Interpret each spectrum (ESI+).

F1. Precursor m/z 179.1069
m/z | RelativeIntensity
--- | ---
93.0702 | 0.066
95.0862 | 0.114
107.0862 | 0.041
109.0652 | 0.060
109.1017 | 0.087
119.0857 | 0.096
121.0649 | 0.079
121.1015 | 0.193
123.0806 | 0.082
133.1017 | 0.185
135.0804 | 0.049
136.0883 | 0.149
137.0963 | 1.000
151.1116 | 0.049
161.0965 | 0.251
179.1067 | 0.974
Ion C11H15O2+, likely [M+H]+ of C11H14O2; structure open. Class: Organooxygen compounds. RT = 8.9 min.
Possible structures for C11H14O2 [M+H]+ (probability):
3-acetyl-2,4,4-trimethylcyclohexa-2,5-dien-1-one, CC(=O)C1=C(C)C(=O)C=CC1(C)C: 16%
2,6-dimethyl-6-(2-oxopropyl)cyclohexa-2,4-dien-1-one, CC(=O)CC1(C)C=CC=C(C)C1=O: 10%
5-acetyl-4,6,6-trimethylcyclohexa-2,4-dien-1-one, CC(=O)C1=C(C)C=CC(=O)C1(C)C: 7%
not listed: 67%
Annotated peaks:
m/z 179.1067 C11H15O2+ (precursor)
m/z 161.0965 C11H13O+
m/z 151.1116 C10H15O+
m/z 137.0963 C9H13O+
m/z 136.0883 C9H12O+•
m/z 135.0804 C9H11O+
m/z 133.1017 C10H13+
m/z 123.0806 C8H11O+
m/z 121.1015 C9H13+
m/z 121.0649 C8H9O+
m/z 119.0857 C9H11+
m/z 109.1017 C8H13+
m/z 109.0652 C7H9O+
m/z 107.0862 C8H11+
m/z 95.0862 C7H11+
m/z 93.0702 C7H9+

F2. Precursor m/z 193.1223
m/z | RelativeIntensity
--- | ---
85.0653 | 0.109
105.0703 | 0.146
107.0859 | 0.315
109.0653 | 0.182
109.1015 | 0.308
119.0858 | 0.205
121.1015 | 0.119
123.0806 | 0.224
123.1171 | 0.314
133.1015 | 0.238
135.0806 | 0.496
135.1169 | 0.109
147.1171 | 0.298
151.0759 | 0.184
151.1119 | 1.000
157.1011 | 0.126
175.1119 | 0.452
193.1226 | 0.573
Composition C12H17O2+; not identified further. RT = 8.2 min.
Annotated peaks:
m/z 193.1226 C12H17O2+ (precursor)
m/z 175.1119 C12H15O+
m/z 157.1011 C12H13+
m/z 151.1119 C10H15O+
m/z 151.0759 C9H11O2+
m/z 147.1171 C11H15+
m/z 135.1169 C10H15+
m/z 135.0806 C9H11O+
m/z 133.1015 C10H13+
m/z 123.1171 C9H15+
m/z 123.0806 C8H11O+
m/z 121.1015 C9H13+
m/z 119.0858 C9H11+
m/z 109.1015 C8H13+
m/z 109.0653 C7H9O+
m/z 107.0859 C8H11+
m/z 105.0703 C8H9+
m/z 85.0653 C5H9O+

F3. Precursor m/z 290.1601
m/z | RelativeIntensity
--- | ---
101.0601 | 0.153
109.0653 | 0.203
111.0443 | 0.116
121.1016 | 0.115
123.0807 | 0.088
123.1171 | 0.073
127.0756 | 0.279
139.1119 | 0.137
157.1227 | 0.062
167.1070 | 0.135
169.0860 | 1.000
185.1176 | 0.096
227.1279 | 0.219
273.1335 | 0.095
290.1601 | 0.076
Composition C13H24NO6+; not identified further. RT = 8.1 min.
Annotated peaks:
m/z 290.1601 C13H24NO6+ (precursor)
m/z 273.1335 C13H21O6+
m/z 227.1279 C12H19O4+
m/z 185.1176 C10H17O3+
m/z 169.0860 C9H13O3+
m/z 167.1070 C10H15O2+
m/z 157.1227 C9H17O2+
m/z 139.1119 C9H15O+
m/z 127.0756 C7H11O2+
m/z 123.1171 C9H15+
m/z 123.0807 C8H11O+
m/z 121.1016 C9H13+
m/z 111.0443 C6H7O2+
m/z 109.0653 C7H9O+
m/z 101.0601 C5H9O2+

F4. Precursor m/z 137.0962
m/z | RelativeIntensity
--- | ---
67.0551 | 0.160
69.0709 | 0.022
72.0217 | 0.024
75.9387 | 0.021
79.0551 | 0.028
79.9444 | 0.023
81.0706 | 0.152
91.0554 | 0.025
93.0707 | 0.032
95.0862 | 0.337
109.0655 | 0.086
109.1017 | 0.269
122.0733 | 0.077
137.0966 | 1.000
Composition C9H13O+; not identified further. RT = 8.7 min.
Possible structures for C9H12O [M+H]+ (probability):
4-Ethyl-2-methylphenol, CCc1ccc(O)c(C)c1: 5%
2-Ethyl-6-methylphenol, CCc1cccc(C)c1O: 4%
Cc1ccc(C(C)O)cc1: 4%
2-Ethyl-4-methylphenol, CCc1cc(C)ccc1O: 3%
not listed: 84%
Annotated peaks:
m/z 137.0966 C9H13O+ (precursor)
m/z 122.0733 C8H10O+•
m/z 109.1017 C8H13+
m/z 109.0655 C7H9O+
m/z 95.0862 C7H11+
m/z 93.0707 C7H9+
m/z 91.0554 C7H7+
m/z 81.0706 C6H9+
m/z 79.0551 C6H7+
m/z 69.0709 C5H9+
m/z 67.0551 C5H7+

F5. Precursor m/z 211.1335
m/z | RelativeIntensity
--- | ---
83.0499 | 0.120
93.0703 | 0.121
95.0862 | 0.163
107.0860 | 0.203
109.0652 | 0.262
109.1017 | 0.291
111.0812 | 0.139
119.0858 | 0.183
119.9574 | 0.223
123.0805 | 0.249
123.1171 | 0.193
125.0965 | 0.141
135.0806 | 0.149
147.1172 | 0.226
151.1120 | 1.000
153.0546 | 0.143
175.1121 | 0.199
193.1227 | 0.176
Ion C12H19O3+, likely [M+H]+ of C12H18O3; structure open. RT = 8.8 min.
Possible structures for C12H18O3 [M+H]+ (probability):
CC1=C(C)C2(C)OC2(C)OC2(C)OC12C: 6%
2,2,3,6,6-pentamethyl-1,7-dioxaspiro[4.4]non-3-en-8-one, CC1=CC2(CC(=O)OC2(C)C)OC1(C)C: 5%
2-(2,2,6,6-tetramethyl-4-oxocyclohexylidene)acetic acid, CC1(C)CC(=O)CC(C)(C)C1=CC(=O)O: 4%
not listed: 85%
Annotated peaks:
m/z 193.1227 C12H17O2+
m/z 175.1121 C12H15O+
m/z 153.0546 C8H9O3+
m/z 151.1120 C10H15O+
m/z 147.1172 C11H15+
m/z 135.0806 C9H11O+
m/z 125.0965 C8H13O+
m/z 123.1171 C9H15+
m/z 123.0805 C8H11O+
m/z 119.0858 C9H11+
m/z 111.0812 C7H11O+
m/z 109.1017 C8H13+
m/z 109.0652 C7H9O+
m/z 107.0860 C8H11+
m/z 95.0862 C7H11+
m/z 93.0703 C7H9+
m/z 83.0499 C5H7O+

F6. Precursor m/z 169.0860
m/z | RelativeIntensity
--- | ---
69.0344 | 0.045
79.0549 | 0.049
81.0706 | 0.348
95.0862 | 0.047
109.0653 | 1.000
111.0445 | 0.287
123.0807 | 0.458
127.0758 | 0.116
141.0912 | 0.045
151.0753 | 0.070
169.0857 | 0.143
Composition C9H13O3+; not identified further. RT = 8.3 min.
Annotated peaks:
m/z 169.0857 C9H13O3+ (precursor)
m/z 151.0753 C9H11O2+
m/z 141.0912 C8H13O2+
m/z 127.0758 C7H11O2+
m/z 123.0807 C8H11O+
m/z 111.0445 C6H7O2+
m/z 109.0653 C7H9O+
m/z 95.0862 C7H11+
m/z 81.0706 C6H9+
m/z 79.0549 C6H7+
m/z 69.0344 C4H5O+

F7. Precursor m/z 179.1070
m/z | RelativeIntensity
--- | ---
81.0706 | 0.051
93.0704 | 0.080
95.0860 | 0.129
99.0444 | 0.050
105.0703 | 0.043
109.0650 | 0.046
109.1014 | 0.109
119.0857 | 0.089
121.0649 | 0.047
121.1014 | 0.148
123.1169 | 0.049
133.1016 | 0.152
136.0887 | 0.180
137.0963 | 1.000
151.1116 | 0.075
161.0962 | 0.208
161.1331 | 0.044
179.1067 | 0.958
Ion C11H15O2+, likely [M+H]+ of C11H14O2; structure open. Class: Organooxygen compounds. RT = 8.2 min.
Possible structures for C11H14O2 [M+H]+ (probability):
3-acetyl-2,4,4-trimethylcyclohexa-2,5-dien-1-one, CC(=O)C1=C(C)C(=O)C=CC1(C)C: 16%
2,6-dimethyl-6-(2-oxopropyl)cyclohexa-2,4-dien-1-one, CC(=O)CC1(C)C=CC=C(C)C1=O: 10%
5-acetyl-4,6,6-trimethylcyclohexa-2,4-dien-1-one, CC(=O)C1=C(C)C=CC(=O)C1(C)C: 7%
not listed: 67%
Annotated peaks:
m/z 179.1067 C11H15O2+ (precursor)
m/z 161.0962 C11H13O+
m/z 151.1116 C10H15O+
m/z 137.0963 C9H13O+
m/z 136.0887 C9H12O+•
m/z 133.1016 C10H13+
m/z 123.1169 C9H15+
m/z 121.1014 C9H13+
m/z 121.0649 C8H9O+
m/z 119.0857 C9H11+
m/z 109.1014 C8H13+
m/z 109.0650 C7H9O+
m/z 105.0703 C8H9+
m/z 99.0444 C5H7O2+
m/z 95.0860 C7H11+
m/z 93.0704 C7H9+
m/z 81.0706 C6H9+

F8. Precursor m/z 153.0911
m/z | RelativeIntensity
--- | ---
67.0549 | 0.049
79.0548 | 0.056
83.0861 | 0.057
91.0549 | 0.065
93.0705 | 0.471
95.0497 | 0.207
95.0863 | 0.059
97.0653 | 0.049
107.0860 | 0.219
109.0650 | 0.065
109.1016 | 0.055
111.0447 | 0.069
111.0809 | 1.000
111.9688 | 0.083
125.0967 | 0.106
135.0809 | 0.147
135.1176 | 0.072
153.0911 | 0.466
Composition C9H13O2+; not identified further. RT = 8.0 min.
Annotated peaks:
m/z 153.0911 C9H13O2+ (precursor)
m/z 135.0809 C9H11O+
m/z 125.0967 C8H13O+
m/z 111.0809 C7H11O+
m/z 111.0447 C6H7O2+
m/z 109.1016 C8H13+
m/z 109.0650 C7H9O+
m/z 107.0860 C8H11+
m/z 97.0653 C6H9O+
m/z 95.0863 C7H11+
m/z 95.0497 C6H7O+
m/z 93.0705 C7H9+
m/z 91.0549 C7H7+
m/z 83.0861 C6H11+
m/z 79.0548 C6H7+
m/z 67.0549 C5H7+

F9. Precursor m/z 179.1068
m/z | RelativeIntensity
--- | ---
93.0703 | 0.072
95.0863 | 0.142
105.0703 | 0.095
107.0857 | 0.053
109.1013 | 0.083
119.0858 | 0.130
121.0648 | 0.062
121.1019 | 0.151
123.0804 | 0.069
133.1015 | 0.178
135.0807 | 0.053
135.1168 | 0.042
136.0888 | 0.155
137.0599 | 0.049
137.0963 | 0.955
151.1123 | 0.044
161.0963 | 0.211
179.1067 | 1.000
Ion C11H15O2+, likely [M+H]+ of C11H14O2; structure open. Class: Organooxygen compounds. RT = 8.5 min.
Possible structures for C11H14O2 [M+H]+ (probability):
3-acetyl-2,4,4-trimethylcyclohexa-2,5-dien-1-one, CC(=O)C1=C(C)C(=O)C=CC1(C)C: 16%
2,6-dimethyl-6-(2-oxopropyl)cyclohexa-2,4-dien-1-one, CC(=O)CC1(C)C=CC=C(C)C1=O: 10%
5-acetyl-4,6,6-trimethylcyclohexa-2,4-dien-1-one, CC(=O)C1=C(C)C=CC(=O)C1(C)C: 7%
not listed: 67%
Annotated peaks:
m/z 179.1067 C11H15O2+ (precursor)
m/z 161.0963 C11H13O+
m/z 151.1123 C10H15O+
m/z 137.0963 C9H13O+
m/z 137.0599 C8H9O2+
m/z 136.0888 C9H12O+•
m/z 135.1168 C10H15+
m/z 135.0807 C9H11O+
m/z 133.1015 C10H13+
m/z 123.0804 C8H11O+
m/z 121.1019 C9H13+
m/z 121.0648 C8H9O+
m/z 119.0858 C9H11+
m/z 109.1013 C8H13+
m/z 107.0857 C8H11+
m/z 105.0703 C8H9+
m/z 95.0863 C7H11+
m/z 93.0703 C7H9+

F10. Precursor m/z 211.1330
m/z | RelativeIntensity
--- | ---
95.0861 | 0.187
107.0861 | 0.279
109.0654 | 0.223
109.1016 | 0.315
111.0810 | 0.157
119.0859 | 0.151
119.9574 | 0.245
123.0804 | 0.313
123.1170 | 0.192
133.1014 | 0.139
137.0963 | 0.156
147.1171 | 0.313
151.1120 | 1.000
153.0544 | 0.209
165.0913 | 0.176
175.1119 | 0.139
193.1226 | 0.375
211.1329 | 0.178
Ion C12H19O3+, likely [M+H]+ of C12H18O3; structure open. RT = 8.3 min.
Annotated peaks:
m/z 211.1329 C12H19O3+ (precursor)
m/z 193.1226 C12H17O2+
m/z 175.1119 C12H15O+
m/z 165.0913 C10H13O2+
m/z 153.0544 C8H9O3+
m/z 151.1120 C10H15O+
m/z 147.1171 C11H15+
m/z 137.0963 C9H13O+
m/z 133.1014 C10H13+
m/z 123.1170 C9H15+
m/z 123.0804 C8H11O+
m/z 119.0859 C9H11+
m/z 111.0810 C7H11O+
m/z 109.1016 C8H13+
m/z 109.0654 C7H9O+
m/z 107.0861 C8H11+
m/z 95.0861 C7H11+

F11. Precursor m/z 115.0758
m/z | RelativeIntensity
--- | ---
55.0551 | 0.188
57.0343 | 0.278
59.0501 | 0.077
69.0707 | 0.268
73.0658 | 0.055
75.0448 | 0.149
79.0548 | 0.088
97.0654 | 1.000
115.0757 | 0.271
Ion C6H11O2+, likely [M+H]+ of C6H10O2; structure open. RT = 8.3 min.
Possible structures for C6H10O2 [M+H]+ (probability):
Hexane-2,5-dione, CC(=O)CCC(C)=O: 19%
4-hydroxyhex-4-en-2-one, CC=C(O)CC(C)=O: 8%
1-prop-1-en-2-yloxypropan-2-one, C=C(C)OCC(C)=O: 4%
not listed: 69%
Annotated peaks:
m/z 115.0757 C6H11O2+ (precursor)
m/z 97.0654 C6H9O+
m/z 79.0548 C6H7+
m/z 75.0448 C3H7O2+
m/z 73.0658 C4H9O+
m/z 69.0707 C5H9+
m/z 59.0501 C3H7O+
m/z 57.0343 C3H5O+
m/z 55.0551 C4H7+

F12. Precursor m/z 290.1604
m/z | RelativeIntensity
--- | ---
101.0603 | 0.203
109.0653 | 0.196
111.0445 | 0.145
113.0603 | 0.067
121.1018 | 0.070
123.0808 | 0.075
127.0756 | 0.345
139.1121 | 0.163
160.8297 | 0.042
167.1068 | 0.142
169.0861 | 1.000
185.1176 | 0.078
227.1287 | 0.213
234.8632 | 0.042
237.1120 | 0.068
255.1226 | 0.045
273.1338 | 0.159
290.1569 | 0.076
Composition C13H24NO6+; not identified further. RT = 8.5 min.
Annotated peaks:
m/z 273.1338 C13H21O6+
m/z 255.1226 C13H19O5+
m/z 237.1120 C13H17O4+
m/z 227.1287 C12H19O4+
m/z 185.1176 C10H17O3+
m/z 169.0861 C9H13O3+
m/z 167.1068 C10H15O2+
m/z 139.1121 C9H15O+
m/z 127.0756 C7H11O2+
m/z 123.0808 C8H11O+
m/z 121.1018 C9H13+
m/z 113.0603 C6H9O2+
m/z 111.0445 C6H7O2+
m/z 109.0653 C7H9O+
m/z 101.0603 C5H9O2+

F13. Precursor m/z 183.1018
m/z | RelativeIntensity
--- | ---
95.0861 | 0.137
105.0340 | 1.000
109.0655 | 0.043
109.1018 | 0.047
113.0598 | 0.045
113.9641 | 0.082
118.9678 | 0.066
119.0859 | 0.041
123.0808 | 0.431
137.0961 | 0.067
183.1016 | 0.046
Ion C10H15O3+, likely [M+H]+ of C10H14O3; structure open. RT = 7.9 min.
Annotated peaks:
m/z 183.1016 C10H15O3+ (precursor)
m/z 137.0961 C9H13O+
m/z 123.0808 C8H11O+
m/z 119.0859 C9H11+
m/z 113.0598 C6H9O2+
m/z 109.1018 C8H13+
m/z 109.0655 C7H9O+
m/z 105.0340 C7H5O+
m/z 95.0861 C7H11+

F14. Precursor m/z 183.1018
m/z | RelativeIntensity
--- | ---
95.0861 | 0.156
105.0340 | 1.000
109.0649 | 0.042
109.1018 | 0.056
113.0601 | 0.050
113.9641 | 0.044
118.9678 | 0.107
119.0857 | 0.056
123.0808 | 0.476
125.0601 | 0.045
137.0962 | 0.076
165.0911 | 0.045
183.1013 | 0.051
Ion C10H15O3+, likely [M+H]+ of C10H14O3; structure open. RT = 8.2 min.
Annotated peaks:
m/z 183.1013 C10H15O3+ (precursor)
m/z 165.0911 C10H13O2+
m/z 137.0962 C9H13O+
m/z 125.0601 C7H9O2+
m/z 123.0808 C8H11O+
m/z 119.0857 C9H11+
m/z 113.0601 C6H9O2+
m/z 109.1018 C8H13+
m/z 109.0649 C7H9O+
m/z 105.0340 C7H5O+
m/z 95.0861 C7H11+

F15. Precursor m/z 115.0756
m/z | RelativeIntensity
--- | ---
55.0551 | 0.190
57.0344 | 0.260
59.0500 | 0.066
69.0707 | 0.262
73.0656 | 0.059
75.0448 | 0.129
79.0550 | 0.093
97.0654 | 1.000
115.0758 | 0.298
Ion C6H11O2+, likely [M+H]+ of C6H10O2; structure open. RT = 8.0 min.
Possible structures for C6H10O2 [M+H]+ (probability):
Hexane-2,5-dione, CC(=O)CCC(C)=O: 19%
4-hydroxyhex-4-en-2-one, CC=C(O)CC(C)=O: 8%
1-prop-1-en-2-yloxypropan-2-one, C=C(C)OCC(C)=O: 4%
not listed: 69%
Annotated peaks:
m/z 115.0758 C6H11O2+ (precursor)
m/z 97.0654 C6H9O+
m/z 79.0550 C6H7+
m/z 75.0448 C3H7O2+
m/z 73.0656 C4H9O+
m/z 69.0707 C5H9+
m/z 59.0500 C3H7O+
m/z 57.0344 C3H5O+
m/z 55.0551 C4H7+

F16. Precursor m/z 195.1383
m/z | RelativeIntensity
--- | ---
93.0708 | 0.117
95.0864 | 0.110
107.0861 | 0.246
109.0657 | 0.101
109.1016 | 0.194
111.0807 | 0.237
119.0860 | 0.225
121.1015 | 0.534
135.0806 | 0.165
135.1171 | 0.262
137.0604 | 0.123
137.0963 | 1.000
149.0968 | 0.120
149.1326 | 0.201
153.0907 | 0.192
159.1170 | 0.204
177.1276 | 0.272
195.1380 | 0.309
Composition C12H19O2+; not identified further. RT = 8.6 min.
Possible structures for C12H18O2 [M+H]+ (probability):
3,4,4-trimethyl-5-(2-oxopropyl)cyclohex-2-en-1-one, CC(=O)CC1CC(=O)C=C(C)C1(C)C: 11%
7,7-dimethyl-1-(2-oxopropyl)bicyclo[2.2.1]heptan-2-one, CC(=O)CC12CCC(CC1=O)C2(C)C: 7%
not listed: 82%
Annotated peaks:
m/z 195.1380 C12H19O2+ (precursor)
m/z 177.1276 C12H17O+
m/z 159.1170 C12H15+
m/z 153.0907 C9H13O2+
m/z 149.1326 C11H17+
m/z 149.0968 C10H13O+
m/z 137.0963 C9H13O+
m/z 137.0604 C8H9O2+
m/z 135.1171 C10H15+
m/z 135.0806 C9H11O+
m/z 121.1015 C9H13+
m/z 119.0860 C9H11+
m/z 111.0807 C7H11O+
m/z 109.1016 C8H13+
m/z 109.0657 C7H9O+
m/z 107.0861 C8H11+
m/z 95.0864 C7H11+
m/z 93.0708 C7H9+

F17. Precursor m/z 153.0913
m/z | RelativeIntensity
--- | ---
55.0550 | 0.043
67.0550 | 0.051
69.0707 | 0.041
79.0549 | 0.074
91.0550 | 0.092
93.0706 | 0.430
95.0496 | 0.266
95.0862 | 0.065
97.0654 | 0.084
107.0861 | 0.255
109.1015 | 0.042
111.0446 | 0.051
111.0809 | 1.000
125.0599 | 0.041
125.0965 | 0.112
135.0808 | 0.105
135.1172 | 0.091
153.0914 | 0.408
Composition C9H13O2+; not identified further. RT = 8.7 min.
Annotated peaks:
m/z 153.0914 C9H13O2+ (precursor)
m/z 135.0808 C9H11O+
m/z 125.0965 C8H13O+
m/z 125.0599 C7H9O2+
m/z 111.0809 C7H11O+
m/z 111.0446 C6H7O2+
m/z 109.1015 C8H13+
m/z 107.0861 C8H11+
m/z 97.0654 C6H9O+
m/z 95.0862 C7H11+
m/z 95.0496 C6H7O+
m/z 93.0706 C7H9+
m/z 91.0550 C7H7+
m/z 79.0549 C6H7+
m/z 69.0707 C5H9+
m/z 67.0550 C5H7+
m/z 55.0550 C4H7+

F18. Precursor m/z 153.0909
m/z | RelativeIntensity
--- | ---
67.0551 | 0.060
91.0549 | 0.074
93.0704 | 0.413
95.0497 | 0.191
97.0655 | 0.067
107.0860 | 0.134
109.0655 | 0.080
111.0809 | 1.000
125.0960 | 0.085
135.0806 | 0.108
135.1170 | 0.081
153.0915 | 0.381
Composition C9H13O2+; not identified further. RT = 8.4 min.
Annotated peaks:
m/z 153.0915 C9H13O2+ (precursor)
m/z 135.0806 C9H11O+
m/z 125.0960 C8H13O+
m/z 111.0809 C7H11O+
m/z 109.0655 C7H9O+
m/z 107.0860 C8H11+
m/z 97.0655 C6H9O+
m/z 95.0497 C6H7O+
m/z 93.0704 C7H9+
m/z 91.0549 C7H7+
m/z 67.0551 C5H7+

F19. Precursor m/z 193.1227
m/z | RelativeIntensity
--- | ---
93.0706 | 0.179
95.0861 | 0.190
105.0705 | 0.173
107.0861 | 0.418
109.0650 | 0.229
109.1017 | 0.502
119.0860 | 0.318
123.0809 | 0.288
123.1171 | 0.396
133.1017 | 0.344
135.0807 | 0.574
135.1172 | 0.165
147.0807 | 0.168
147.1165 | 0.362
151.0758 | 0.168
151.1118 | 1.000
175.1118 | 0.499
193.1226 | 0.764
Composition C12H17O2+; not identified further. RT = 7.9 min.
Annotated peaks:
m/z 193.1226 C12H17O2+ (precursor)
m/z 175.1118 C12H15O+
m/z 151.1118 C10H15O+
m/z 151.0758 C9H11O2+
m/z 147.1165 C11H15+
m/z 147.0807 C10H11O+
m/z 135.1172 C10H15+
m/z 135.0807 C9H11O+
m/z 133.1017 C10H13+
m/z 123.1171 C9H15+
m/z 123.0809 C8H11O+
m/z 119.0860 C9H11+
m/z 109.1017 C8H13+
m/z 109.0650 C7H9O+
m/z 107.0861 C8H11+
m/z 105.0705 C8H9+
m/z 95.0861 C7H11+
m/z 93.0706 C7H9+

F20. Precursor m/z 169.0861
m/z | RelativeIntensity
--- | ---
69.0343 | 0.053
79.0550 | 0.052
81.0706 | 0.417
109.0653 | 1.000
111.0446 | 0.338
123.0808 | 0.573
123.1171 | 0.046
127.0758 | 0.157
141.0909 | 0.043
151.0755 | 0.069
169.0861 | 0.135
Ion C9H13O3+, likely [M+H]+ of C9H12O3; structure open. RT = 8.6 min.
Possible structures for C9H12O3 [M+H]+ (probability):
3-methyl-2-(3-oxobutyl)-2H-furan-5-one, CC(=O)CCC1OC(=O)C=C1C: 18%
3,5-dimethyl-5-(2-oxopropyl)furan-2-one, CC(=O)CC1(C)C=C(C)C(=O)O1: 14%
CC(=O)CCC1=C(C)COC1=O (in silico): 7%
CC(=O)CC1OC(=O)C(C)=C1C (in silico): 3%
not listed: 58%
Annotated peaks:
m/z 169.0861 C9H13O3+ (precursor)
m/z 151.0755 C9H11O2+
m/z 141.0909 C8H13O2+
m/z 127.0758 C7H11O2+
m/z 123.0808 C8H11O+
m/z 111.0446 C6H7O2+
m/z 109.0653 C7H9O+
m/z 81.0706 C6H9+
m/z 79.0550 C6H7+
m/z 69.0343 C4H5O+

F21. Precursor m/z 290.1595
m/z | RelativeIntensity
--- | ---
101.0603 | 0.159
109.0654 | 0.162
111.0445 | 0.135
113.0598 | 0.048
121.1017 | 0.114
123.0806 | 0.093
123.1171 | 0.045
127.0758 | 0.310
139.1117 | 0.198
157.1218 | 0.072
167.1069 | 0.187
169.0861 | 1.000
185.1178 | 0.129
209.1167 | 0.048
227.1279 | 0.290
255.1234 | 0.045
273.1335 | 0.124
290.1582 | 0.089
Ion C13H24NO6+, likely [M+NH4]+ of C13H20O6; structure open. RT = 8.8 min.
Possible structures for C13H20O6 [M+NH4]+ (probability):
6,8-dioxotridecanedioic acid, O=C(O)CCCCC(=O)CC(=O)CCCCC(=O)O: 5%
CCC1CC(=O)OC(C)CC(=O)OC(C)CC(=O)O1: 3%
CC(C)(CC(=O)CC(=O)CC(C)(C)C(=O)O)C(=O)O (in silico): 3%
not listed: 89%
Annotated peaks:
m/z 290.1582 C13H24NO6+ (precursor)
m/z 273.1335 C13H21O6+
m/z 255.1234 C13H19O5+
m/z 227.1279 C12H19O4+
m/z 209.1167 C12H17O3+
m/z 185.1178 C10H17O3+
m/z 169.0861 C9H13O3+
m/z 167.1069 C10H15O2+
m/z 157.1218 C9H17O2+
m/z 139.1117 C9H15O+
m/z 127.0758 C7H11O2+
m/z 123.1171 C9H15+
m/z 123.0806 C8H11O+
m/z 121.1017 C9H13+
m/z 113.0598 C6H9O2+
m/z 111.0445 C6H7O2+
m/z 109.0654 C7H9O+
m/z 101.0603 C5H9O2+

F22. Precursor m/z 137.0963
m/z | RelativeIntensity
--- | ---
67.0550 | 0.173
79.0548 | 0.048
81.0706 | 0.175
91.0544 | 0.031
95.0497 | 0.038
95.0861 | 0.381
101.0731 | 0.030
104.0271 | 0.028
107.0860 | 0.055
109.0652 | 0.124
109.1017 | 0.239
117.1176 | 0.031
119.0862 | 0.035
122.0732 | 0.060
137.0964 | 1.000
Composition C9H13O+; not identified further. RT = 8.3 min.
Annotated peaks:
m/z 137.0964 C9H13O+ (precursor)
m/z 122.0732 C8H10O+•
m/z 119.0862 C9H11+
m/z 109.1017 C8H13+
m/z 109.0652 C7H9O+
m/z 107.0860 C8H11+
m/z 95.0861 C7H11+
m/z 95.0497 C6H7O+
m/z 91.0544 C7H7+
m/z 81.0706 C6H9+
m/z 79.0548 C6H7+
m/z 67.0550 C5H7+

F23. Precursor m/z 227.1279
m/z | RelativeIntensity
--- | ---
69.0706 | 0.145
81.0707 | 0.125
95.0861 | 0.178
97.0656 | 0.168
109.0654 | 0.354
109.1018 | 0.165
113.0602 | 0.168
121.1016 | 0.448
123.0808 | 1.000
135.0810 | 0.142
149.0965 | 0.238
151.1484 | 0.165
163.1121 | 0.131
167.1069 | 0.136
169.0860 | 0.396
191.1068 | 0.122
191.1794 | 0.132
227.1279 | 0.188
Composition C12H19O4+; not identified further. RT = 7.8 min.
Annotated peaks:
m/z 227.1279 C12H19O4+ (precursor)
m/z 191.1068 C12H15O2+
m/z 169.0860 C9H13O3+
m/z 167.1069 C10H15O2+
m/z 163.1121 C11H15O+
m/z 149.0965 C10H13O+
m/z 135.0810 C9H11O+
m/z 123.0808 C8H11O+
m/z 121.1016 C9H13+
m/z 113.0602 C6H9O2+
m/z 109.1018 C8H13+
m/z 109.0654 C7H9O+
m/z 97.0656 C6H9O+
m/z 95.0861 C7H11+
m/z 81.0707 C6H9+
m/z 69.0706 C5H9+

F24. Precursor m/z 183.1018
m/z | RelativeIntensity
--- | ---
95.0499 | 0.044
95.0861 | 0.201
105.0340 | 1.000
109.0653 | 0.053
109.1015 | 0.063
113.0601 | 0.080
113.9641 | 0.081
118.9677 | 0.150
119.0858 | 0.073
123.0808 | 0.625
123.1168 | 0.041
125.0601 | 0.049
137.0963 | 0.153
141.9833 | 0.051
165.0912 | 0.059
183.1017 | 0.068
Ion C10H15O3+, likely [M+H]+ of C10H14O3; structure open. RT = 8.6 min.
Annotated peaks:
m/z 183.1017 C10H15O3+ (precursor)
m/z 165.0912 C10H13O2+
m/z 137.0963 C9H13O+
m/z 125.0601 C7H9O2+
m/z 123.0808 C8H11O+
m/z 119.0858 C9H11+
m/z 113.0601 C6H9O2+
m/z 109.1015 C8H13+
m/z 109.0653 C7H9O+
m/z 105.0340 C7H5O+
m/z 95.0861 C7H11+
m/z 95.0499 C6H7O+

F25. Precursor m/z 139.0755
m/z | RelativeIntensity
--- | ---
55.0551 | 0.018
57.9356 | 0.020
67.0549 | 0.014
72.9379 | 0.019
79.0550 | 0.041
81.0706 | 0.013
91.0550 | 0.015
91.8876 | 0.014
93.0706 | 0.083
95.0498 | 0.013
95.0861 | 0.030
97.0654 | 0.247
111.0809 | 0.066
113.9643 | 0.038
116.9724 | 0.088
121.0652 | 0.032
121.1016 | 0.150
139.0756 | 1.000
Composition C8H11O2+; not identified further. RT = 8.1 min.
Possible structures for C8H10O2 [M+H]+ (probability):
2-Acetyl-3,5-dimethylfuran, CC(=O)c1oc(C)cc1C: 5%
3-Acetyl-2,5-dimethylfuran, CC(=O)c1cc(C)oc1C: 5%
1-(4,5-dimethylfuran-2-yl)ethanone, CC(=O)c1cc(C)c(C)o1: 4%
[(E)-hex-2-en-4-ynyl] acetate, CC#CC=CCOC(C)=O: 3%
not listed: 83%
Annotated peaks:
m/z 139.0756 C8H11O2+ (precursor)
m/z 121.0652 C8H9O+
m/z 111.0809 C7H11O+
m/z 97.0654 C6H9O+
m/z 95.0861 C7H11+
m/z 95.0498 C6H7O+
m/z 93.0706 C7H9+
m/z 91.0550 C7H7+
m/z 81.0706 C6H9+
m/z 79.0550 C6H7+
m/z 67.0549 C5H7+
m/z 55.0551 C4H7+

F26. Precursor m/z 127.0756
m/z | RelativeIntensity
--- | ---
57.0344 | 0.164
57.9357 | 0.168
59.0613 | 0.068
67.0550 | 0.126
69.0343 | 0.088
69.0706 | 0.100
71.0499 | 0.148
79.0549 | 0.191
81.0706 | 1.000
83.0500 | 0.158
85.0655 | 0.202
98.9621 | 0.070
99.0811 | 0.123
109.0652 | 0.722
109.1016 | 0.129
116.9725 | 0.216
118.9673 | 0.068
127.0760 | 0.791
Ion C7H11O2+, likely [M+H]+ of C7H10O2; structure open. RT = 8.4 min.
Annotated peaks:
m/z 127.0760 C7H11O2+ (precursor)
m/z 109.0652 C7H9O+
m/z 99.0811 C6H11O+
m/z 85.0655 C5H9O+
m/z 83.0500 C5H7O+
m/z 81.0706 C6H9+
m/z 79.0549 C6H7+
m/z 71.0499 C4H7O+
m/z 69.0706 C5H9+
m/z 69.0343 C4H5O+
m/z 67.0550 C5H7+
m/z 57.0344 C3H5O+

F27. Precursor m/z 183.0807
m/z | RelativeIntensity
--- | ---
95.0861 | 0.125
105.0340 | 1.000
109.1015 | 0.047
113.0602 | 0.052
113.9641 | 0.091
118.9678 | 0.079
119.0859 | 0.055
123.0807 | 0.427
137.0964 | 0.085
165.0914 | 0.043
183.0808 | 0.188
Benzophenone, O=C(c1ccccc1)c1ccccc1; C13H10O, [M+H]+. No standard was run. Class: Benzene and substituted derivatives. RT = 8.0 min.
Possible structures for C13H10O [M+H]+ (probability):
Benzophenone, O=C(c1ccccc1)c1ccccc1: 94%
not listed: 6%
Annotated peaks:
m/z 183.0808 C13H11O+ (precursor)
m/z 105.0340 C7H5O+ benzoyl

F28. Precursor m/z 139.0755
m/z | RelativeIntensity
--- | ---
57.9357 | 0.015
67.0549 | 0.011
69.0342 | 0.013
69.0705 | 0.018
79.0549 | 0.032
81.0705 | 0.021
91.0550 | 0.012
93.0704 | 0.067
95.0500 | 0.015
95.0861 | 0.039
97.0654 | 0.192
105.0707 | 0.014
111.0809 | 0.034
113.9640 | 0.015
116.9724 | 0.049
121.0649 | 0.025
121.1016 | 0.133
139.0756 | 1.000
Composition C8H11O2+; not identified further. RT = 8.7 min.
Possible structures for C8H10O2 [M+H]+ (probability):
2-Acetyl-3,5-dimethylfuran, CC(=O)c1oc(C)cc1C: 9%
3-Acetyl-2,5-dimethylfuran, CC(=O)c1cc(C)oc1C: 7%
1-(4,5-dimethylfuran-2-yl)ethanone, CC(=O)c1cc(C)c(C)o1: 4%
[(E)-hex-2-en-4-ynyl] acetate, CC#CC=CCOC(C)=O: 3%
not listed: 77%
Annotated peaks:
m/z 139.0756 C8H11O2+ (precursor)
m/z 121.0649 C8H9O+
m/z 111.0809 C7H11O+
m/z 97.0654 C6H9O+
m/z 95.0861 C7H11+
m/z 95.0500 C6H7O+
m/z 93.0704 C7H9+
m/z 91.0550 C7H7+
m/z 81.0705 C6H9+
m/z 79.0549 C6H7+
m/z 69.0705 C5H9+
m/z 69.0342 C4H5O+
m/z 67.0549 C5H7+

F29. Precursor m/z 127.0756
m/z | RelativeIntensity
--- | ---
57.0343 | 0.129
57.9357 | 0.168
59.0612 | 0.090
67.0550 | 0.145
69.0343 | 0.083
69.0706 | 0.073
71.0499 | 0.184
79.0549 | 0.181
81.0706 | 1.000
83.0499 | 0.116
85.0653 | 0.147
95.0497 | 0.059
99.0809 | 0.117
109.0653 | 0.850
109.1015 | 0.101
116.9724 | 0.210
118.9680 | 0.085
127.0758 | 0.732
Ion C7H11O2+, likely [M+H]+ of C7H10O2; structure open. RT = 8.0 min.
Possible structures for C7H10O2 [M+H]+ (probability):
2-methylhex-2-enedial, CC(C=O)=CCCC=O: 11%
not listed: 89%
Annotated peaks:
m/z 127.0758 C7H11O2+ (precursor)
m/z 109.0653 C7H9O+
m/z 99.0809 C6H11O+
m/z 95.0497 C6H7O+
m/z 85.0653 C5H9O+
m/z 83.0499 C5H7O+
m/z 81.0706 C6H9+
m/z 79.0549 C6H7+
m/z 71.0499 C4H7O+
m/z 69.0706 C5H9+
m/z 69.0343 C4H5O+
m/z 67.0550 C5H7+
m/z 57.0343 C3H5O+

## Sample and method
Sample origin: Homo sapiens
Instrument: Q Exactive
Preparation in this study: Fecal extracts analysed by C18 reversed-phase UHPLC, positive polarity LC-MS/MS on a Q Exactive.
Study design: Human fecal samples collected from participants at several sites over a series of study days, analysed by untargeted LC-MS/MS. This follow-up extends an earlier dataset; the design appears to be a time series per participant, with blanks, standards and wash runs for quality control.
This injection: material: feces; time: day 05; method: C18 RP-UHPLC, positive LC-MS/MS, Q Exactive
Data set: SEED - Hyperbaric Follow-Up Nov 2020
Keywords: human, fecal
